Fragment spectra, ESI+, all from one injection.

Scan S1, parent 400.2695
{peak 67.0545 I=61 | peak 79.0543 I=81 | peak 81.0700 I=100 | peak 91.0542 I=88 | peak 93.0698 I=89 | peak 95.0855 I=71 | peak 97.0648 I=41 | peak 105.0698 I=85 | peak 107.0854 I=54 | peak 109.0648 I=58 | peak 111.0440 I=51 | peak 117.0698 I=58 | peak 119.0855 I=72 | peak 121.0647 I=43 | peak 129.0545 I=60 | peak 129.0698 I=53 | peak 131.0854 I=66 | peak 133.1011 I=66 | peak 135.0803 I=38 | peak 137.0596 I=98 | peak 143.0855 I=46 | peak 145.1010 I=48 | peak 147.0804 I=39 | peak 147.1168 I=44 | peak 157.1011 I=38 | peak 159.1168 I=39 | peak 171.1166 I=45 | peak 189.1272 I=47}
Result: Ion C21H38NO6+, likely [M+NH4]+ of C21H34O6; structure open. RT 3.3 min.

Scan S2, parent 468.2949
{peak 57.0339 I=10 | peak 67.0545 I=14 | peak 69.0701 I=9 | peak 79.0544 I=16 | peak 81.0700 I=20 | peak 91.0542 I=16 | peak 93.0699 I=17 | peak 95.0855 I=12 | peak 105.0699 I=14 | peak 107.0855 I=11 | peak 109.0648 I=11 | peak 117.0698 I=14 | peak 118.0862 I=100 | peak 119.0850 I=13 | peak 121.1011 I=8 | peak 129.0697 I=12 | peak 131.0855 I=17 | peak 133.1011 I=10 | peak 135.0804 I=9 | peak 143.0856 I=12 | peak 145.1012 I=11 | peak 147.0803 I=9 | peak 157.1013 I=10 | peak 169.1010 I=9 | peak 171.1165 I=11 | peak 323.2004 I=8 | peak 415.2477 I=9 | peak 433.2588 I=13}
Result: Ion formula C25H42NO7+; adduct and structure open. RT 3.3 min.

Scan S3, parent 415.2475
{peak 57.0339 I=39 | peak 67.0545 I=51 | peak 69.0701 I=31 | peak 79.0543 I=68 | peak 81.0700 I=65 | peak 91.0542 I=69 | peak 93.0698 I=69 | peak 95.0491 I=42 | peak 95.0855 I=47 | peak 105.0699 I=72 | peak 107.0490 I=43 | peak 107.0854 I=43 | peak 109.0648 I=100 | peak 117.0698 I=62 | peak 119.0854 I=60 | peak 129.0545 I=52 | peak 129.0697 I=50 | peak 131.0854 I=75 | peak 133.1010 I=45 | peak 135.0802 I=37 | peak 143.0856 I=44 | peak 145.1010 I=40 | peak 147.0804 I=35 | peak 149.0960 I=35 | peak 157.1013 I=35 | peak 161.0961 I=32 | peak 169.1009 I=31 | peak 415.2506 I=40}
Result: Ion formula C25H35O5+; adduct and structure open. RT 3.3 min.

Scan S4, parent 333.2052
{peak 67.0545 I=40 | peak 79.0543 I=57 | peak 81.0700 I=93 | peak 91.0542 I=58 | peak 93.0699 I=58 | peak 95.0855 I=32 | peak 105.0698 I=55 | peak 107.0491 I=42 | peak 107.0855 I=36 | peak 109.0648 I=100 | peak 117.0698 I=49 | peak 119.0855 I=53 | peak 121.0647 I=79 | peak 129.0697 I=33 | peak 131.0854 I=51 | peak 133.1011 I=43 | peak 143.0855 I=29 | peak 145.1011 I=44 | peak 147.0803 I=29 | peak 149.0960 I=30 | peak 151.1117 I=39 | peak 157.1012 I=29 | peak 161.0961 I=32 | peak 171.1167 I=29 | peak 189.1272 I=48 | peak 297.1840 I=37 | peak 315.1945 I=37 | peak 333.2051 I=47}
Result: Assigned ions: 121.0647 C8H9O+, 109.0648 C7H9O+, 91.0542 C7H7+, 81.0700 C6H9+. Ion formula C20H29O4+; adduct and structure open. RT 3.3 min.

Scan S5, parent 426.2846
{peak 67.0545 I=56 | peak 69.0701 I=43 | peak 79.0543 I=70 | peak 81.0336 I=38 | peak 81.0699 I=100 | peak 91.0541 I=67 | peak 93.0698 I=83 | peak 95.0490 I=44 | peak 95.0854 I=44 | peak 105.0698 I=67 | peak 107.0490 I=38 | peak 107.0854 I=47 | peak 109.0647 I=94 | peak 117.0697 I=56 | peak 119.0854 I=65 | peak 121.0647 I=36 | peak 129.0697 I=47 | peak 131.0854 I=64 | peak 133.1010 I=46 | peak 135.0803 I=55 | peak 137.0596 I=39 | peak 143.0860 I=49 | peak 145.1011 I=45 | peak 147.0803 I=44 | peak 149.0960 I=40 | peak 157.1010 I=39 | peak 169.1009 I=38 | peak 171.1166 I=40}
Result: Ion C23H40NO6+, likely [M+NH4]+ of C23H36O6; structure open. RT 3.4 min.
Possible structures for C23H36O6 [M+NH4]+ (probability): 10% CCC=CCC=CCC(O)C1CC(O)C(C=CC(O)CC=CCCC(=O)OC)O1 | 90% other

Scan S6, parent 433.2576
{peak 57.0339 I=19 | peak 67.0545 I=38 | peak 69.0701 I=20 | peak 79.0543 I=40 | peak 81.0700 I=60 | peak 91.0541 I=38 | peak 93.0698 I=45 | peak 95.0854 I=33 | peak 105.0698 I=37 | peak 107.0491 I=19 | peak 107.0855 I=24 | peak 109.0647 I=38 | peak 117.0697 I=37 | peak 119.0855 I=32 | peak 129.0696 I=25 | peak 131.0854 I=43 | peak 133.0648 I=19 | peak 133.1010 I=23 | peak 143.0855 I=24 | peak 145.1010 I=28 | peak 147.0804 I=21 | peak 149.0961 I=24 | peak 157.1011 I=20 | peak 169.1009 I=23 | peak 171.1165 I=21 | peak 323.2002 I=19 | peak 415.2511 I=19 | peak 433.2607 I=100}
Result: Peaks explained: 93.0698 C7H9+, 81.0700 C6H9+. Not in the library, but it fragments like Bufarenogin (CC12CCC(O)CC1CCC1C2C(=O)C(O)C2(C)C(c3ccc(=O)oc3)CCC12O) offset by +16.0313 = +CH4. Formula C25H36O6, [M+H]+. The link is tentative. RT 3.4 min.

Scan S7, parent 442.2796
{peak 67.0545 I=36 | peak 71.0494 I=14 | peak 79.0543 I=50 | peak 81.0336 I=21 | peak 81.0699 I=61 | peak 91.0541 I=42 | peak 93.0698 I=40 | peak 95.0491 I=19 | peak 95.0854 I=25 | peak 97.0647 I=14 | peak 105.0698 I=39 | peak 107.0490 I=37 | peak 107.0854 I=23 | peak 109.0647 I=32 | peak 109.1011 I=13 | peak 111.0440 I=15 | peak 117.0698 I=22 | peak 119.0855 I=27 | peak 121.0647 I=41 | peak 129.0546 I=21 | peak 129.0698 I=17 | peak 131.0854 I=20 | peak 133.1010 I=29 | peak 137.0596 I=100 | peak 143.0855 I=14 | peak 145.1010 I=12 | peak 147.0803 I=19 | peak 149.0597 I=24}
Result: Assigned ions: 137.0596 C8H9O2+, 91.0541 C7H7+, 81.0699 C6H9+, 79.0543 C6H7+. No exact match. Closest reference: Limaprost, CCCCC(C)CC(O)C=CC1C(O)CC(=O)C1CCCCC=CC(=O)O ([M+NH4]+ 398.2901), shifted by +43.9898 (+CO2). So [M+NH4]+ of C23H36O7. The formula is firmer than the structure. RT 3.4 min.

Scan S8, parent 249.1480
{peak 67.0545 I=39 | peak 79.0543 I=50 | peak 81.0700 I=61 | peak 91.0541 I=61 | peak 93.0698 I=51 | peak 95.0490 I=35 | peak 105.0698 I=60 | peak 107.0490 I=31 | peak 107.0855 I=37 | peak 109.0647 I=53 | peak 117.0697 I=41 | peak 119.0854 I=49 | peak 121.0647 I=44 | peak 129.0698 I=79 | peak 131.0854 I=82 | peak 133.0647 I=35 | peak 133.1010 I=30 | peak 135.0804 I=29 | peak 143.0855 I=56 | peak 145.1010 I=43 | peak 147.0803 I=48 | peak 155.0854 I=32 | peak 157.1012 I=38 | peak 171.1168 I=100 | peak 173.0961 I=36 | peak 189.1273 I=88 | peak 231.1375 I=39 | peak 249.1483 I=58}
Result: Fragments: 189.1273 C13H17O+, 171.1168 C13H15+, 131.0854 C10H11+, 129.0698 C10H9+. Ion formula C15H21O3+; adduct and structure open. RT 3.4 min.

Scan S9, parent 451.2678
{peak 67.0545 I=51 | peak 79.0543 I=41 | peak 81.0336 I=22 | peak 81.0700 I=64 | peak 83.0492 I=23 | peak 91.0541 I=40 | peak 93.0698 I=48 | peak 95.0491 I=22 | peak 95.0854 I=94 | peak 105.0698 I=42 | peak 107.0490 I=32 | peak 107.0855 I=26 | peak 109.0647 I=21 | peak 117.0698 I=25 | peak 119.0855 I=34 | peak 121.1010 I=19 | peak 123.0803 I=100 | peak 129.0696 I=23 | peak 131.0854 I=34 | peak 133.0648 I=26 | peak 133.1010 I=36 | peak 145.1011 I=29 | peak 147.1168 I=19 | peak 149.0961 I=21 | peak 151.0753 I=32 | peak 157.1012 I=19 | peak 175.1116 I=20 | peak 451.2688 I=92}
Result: Main product ions: 123.0803 C8H11O+, 105.0698 C8H9+, 95.0854 C7H11+, 93.0698 C7H9+, 81.0700 C6H9+, 67.0545 C5H7+. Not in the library, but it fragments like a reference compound (COC1OC(O)C2(CCC3(O2)C(C)CC2OC(=O)C4(C)CCCC3(C)C24)C1O) offset by +54.0470 = +C4H6. Likely C25H38O7, observed as [M+H]+. The link is tentative. RT 3.4 min.

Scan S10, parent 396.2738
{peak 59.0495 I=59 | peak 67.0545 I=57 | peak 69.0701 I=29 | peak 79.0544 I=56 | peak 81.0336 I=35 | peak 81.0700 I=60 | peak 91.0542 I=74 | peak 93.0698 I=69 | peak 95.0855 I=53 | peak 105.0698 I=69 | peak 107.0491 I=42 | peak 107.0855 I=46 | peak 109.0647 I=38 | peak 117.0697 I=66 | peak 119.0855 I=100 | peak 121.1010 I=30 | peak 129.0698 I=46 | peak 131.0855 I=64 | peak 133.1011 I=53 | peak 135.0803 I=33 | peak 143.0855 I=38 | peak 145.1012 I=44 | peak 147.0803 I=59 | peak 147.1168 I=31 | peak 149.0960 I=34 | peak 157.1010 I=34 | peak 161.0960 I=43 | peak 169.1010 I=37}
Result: Main product ions: 119.0855 C9H11+, 91.0542 C7H7+. Ion C22H38NO5+, likely [M+NH4]+ of C22H34O5; structure open. RT 3.4 min.

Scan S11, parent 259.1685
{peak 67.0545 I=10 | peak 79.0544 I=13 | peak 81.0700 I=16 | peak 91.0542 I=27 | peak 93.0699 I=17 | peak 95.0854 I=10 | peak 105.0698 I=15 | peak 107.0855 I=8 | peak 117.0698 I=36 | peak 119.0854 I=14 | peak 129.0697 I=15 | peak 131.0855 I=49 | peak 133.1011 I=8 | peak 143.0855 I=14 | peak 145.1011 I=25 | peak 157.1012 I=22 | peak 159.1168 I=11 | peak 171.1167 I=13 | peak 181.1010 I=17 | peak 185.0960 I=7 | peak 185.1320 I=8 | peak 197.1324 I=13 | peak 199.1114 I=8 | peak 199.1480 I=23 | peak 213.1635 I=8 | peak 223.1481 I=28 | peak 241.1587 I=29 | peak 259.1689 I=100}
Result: Ion formula C17H23O2+; adduct and structure open. RT 3.4 min.

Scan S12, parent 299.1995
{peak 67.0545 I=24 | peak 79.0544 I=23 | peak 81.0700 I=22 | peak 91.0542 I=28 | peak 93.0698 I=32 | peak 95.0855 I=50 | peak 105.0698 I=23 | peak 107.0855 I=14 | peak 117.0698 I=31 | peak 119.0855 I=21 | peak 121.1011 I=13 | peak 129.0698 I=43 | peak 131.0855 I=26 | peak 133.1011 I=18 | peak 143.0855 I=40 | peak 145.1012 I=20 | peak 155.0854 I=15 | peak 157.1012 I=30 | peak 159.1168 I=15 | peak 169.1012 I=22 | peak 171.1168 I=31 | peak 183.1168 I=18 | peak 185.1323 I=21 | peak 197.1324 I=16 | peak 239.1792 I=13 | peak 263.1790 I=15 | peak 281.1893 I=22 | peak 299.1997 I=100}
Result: Peaks explained: 129.0698 C10H9+, 95.0855 C7H11+. Ion formula C20H27O2+; adduct and structure open. RT 3.4 min.

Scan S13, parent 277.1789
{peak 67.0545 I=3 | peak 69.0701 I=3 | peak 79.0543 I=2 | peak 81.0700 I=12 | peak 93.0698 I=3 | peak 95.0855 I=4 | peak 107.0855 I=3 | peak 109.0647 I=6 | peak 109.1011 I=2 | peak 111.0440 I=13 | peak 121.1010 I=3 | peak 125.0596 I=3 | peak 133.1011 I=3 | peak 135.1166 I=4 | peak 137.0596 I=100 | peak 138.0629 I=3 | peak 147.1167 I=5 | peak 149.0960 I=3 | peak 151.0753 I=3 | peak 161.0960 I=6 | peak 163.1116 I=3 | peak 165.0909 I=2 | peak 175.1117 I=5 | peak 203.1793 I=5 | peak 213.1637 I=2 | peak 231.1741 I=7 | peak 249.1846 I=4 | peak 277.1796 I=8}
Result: Fragment formulas: 231.1741 C16H23O+, 161.0960 C11H13O+, 137.0596 C8H9O2+, 111.0440 C6H7O2+, 109.0647 C7H9O+, 81.0700 C6H9+. Ion formula C17H25O3+; adduct and structure open. RT 3.5 min.

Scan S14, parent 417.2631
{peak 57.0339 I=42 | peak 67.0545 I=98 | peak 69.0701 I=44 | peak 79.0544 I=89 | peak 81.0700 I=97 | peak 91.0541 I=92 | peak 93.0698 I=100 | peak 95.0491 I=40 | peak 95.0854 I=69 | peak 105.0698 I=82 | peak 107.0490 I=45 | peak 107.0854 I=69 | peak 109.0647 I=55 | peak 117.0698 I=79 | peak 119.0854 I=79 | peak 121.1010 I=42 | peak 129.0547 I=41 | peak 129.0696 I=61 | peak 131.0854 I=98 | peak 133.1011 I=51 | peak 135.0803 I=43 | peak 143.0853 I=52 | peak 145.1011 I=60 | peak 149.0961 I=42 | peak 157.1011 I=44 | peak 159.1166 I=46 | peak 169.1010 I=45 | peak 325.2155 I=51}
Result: Ion formula C25H37O5+; adduct and structure open. RT 3.5 min.

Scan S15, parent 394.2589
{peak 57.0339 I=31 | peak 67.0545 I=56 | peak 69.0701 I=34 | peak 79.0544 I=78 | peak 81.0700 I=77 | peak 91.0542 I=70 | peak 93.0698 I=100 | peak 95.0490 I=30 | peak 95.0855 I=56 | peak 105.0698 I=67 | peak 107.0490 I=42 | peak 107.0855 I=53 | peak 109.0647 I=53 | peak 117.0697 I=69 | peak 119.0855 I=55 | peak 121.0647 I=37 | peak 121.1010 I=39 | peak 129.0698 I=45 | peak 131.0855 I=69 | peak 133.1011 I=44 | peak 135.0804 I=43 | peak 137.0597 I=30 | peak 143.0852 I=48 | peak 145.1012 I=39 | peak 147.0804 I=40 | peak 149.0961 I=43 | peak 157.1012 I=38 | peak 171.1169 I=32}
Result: Ion C22H36NO5+, likely [M+NH4]+ of C22H32O5; structure open. RT 3.5 min.

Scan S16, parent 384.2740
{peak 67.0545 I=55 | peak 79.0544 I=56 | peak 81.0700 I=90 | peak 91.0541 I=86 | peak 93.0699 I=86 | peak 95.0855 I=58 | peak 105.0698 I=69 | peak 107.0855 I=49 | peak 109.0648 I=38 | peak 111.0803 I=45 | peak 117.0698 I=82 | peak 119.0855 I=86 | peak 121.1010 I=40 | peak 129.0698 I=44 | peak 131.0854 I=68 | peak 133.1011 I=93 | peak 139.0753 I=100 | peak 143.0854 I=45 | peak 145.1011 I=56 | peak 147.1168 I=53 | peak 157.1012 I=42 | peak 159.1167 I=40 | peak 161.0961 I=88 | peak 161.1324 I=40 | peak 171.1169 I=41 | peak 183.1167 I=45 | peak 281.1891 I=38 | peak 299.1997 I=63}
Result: Ion C21H38NO5+, likely [M+NH4]+ of C21H34O5; structure open. RT 3.6 min.

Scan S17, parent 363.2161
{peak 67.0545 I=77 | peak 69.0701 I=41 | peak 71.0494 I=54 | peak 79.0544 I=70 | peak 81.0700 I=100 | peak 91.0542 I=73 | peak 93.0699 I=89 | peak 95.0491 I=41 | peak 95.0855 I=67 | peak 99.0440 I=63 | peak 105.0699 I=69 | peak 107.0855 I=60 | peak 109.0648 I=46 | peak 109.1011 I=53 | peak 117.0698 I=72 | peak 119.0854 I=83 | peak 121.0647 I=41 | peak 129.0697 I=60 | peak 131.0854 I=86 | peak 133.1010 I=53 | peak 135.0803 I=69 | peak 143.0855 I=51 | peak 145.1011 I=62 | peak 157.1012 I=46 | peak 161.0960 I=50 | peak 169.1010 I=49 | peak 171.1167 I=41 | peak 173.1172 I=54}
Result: Ion C21H31O5+, likely [M+H]+ of C21H30O5; structure open. RT 3.6 min.

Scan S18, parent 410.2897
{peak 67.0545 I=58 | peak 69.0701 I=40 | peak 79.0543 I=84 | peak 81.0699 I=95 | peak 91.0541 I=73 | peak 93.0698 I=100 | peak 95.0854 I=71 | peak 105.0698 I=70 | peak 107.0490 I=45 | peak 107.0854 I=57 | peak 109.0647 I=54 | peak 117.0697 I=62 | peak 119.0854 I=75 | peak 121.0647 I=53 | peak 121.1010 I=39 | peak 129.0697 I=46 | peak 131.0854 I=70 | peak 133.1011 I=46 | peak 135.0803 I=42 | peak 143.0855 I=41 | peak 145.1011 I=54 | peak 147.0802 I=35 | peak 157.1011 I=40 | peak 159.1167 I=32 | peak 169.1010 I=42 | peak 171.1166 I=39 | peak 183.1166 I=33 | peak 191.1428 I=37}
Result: Peaks explained: 119.0854 C9H11+, 95.0854 C7H11+, 93.0698 C7H9+, 91.0541 C7H7+, 81.0699 C6H9+, 79.0543 C6H7+. Ion C23H40NO5+, likely [M+NH4]+ of C23H36O5; structure open. RT 3.6 min.

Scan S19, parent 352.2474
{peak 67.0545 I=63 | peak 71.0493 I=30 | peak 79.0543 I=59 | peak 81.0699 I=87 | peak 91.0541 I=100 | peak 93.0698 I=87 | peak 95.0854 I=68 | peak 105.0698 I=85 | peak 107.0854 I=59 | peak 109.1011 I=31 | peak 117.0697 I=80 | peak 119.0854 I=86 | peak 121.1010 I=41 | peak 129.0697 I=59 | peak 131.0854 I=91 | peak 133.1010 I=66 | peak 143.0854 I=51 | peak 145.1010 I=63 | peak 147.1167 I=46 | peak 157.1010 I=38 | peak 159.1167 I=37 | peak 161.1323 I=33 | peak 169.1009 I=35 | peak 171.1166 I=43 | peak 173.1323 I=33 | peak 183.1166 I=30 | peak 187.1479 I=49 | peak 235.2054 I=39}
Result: Main product ions: 131.0854 C10H11+, 91.0541 C7H7+. Ion C20H34NO4+, likely [M+NH4]+ of C20H30O4; structure open. Likely class: Fatty Acyls. RT 3.7 min.

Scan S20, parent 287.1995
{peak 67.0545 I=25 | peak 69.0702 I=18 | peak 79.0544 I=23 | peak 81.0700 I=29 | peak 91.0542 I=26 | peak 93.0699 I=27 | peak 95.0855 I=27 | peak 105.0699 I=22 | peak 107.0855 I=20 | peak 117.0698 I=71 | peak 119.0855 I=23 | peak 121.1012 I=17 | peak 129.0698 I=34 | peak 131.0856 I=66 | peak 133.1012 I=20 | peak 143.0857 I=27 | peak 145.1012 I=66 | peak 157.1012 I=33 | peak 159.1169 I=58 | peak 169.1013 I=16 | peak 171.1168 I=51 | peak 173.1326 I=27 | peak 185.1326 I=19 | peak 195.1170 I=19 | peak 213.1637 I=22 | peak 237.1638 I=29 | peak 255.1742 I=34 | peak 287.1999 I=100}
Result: Ion formula C19H27O2+; adduct and structure open. RT 3.7 min.

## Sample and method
Source given for the study: environmental samples
Acquired on: Q Exactive
Preparation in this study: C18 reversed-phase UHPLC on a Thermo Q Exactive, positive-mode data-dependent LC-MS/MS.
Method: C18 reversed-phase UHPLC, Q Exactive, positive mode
Data set: EMP 500 Metabolomics
Accession: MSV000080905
